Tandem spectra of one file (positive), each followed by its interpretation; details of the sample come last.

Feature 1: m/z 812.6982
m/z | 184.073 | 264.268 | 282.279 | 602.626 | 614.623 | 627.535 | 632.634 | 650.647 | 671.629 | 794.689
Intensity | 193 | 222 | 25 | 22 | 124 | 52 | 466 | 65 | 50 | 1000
annotation | C9H12O4+• | C18H34N+ | - | - | C42H80NO+ | - | C42H82NO2+ | C42H84NO3+ | - | C48H92NO7+
ID: C48H94NO8+; most likely C48H93NO8 as [M+H]+. No structure assigned. Class: Sphingolipids. Confidence 1.00. Observed at 8.4 min.

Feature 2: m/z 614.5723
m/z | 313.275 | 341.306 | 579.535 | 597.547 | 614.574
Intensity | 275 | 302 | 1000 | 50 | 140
annotation | C19H37O3+ | C21H41O3+ | C37H71O4+ | C37H73O5+ | C37H76NO5+ (precursor)
ID: Fragments are those of a diacylglycerol. Mass fits DG 16:0_18:0, C37H72O5, as [M+NH4]+. Observed at 8.4 min.

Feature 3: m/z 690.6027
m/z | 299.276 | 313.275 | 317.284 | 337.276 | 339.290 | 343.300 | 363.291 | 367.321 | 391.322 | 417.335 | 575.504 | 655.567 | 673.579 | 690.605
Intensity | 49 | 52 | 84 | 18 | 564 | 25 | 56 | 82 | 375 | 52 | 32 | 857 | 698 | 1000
annotation | C22H35+ | C19H37O3+ | C22H37O+ | - | C21H39O3+ | - | C23H39O3+ | C23H43O3+ | C25H43O3+ | C27H45O3+ | - | C43H75O4+ | C43H77O5+ | C43H80NO5+ (precursor)
ID: Level 3: DG 18:1_22:3 | C43H76O5 | [M+NH4]+. Observed at 8.3 min.

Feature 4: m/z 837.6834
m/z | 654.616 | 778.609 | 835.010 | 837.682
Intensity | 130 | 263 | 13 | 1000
annotation | - | C44H86NNaO6P+ | - | C47H95N2NaO6P+ (precursor)
ID: [M+Na]+ of SM 42:1;O2, C47H95N2O6P. Confidence 0.94. Observed at 8.3 min.

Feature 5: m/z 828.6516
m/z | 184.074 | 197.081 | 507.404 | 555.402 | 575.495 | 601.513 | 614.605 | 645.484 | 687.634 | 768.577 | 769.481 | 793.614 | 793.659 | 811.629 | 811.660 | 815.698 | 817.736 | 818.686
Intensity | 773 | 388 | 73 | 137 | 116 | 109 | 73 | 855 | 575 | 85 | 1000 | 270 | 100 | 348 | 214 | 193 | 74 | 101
annotation | C5H15NO4P+ | C10H13O4+ | C31H55O5+ | C28H60O8P+ | - | - | C38H80NO4+ | C36H70O7P+ | C45H83O4+ | - | - | C47H86O7P+ | - | - | - | - | - | -
ID: Precursor ion composition C47H91NO8P+; no structure assigned. Observed at 8.3 min.

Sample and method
Method: QTOF positive mode
Run type: pooled QC
Study: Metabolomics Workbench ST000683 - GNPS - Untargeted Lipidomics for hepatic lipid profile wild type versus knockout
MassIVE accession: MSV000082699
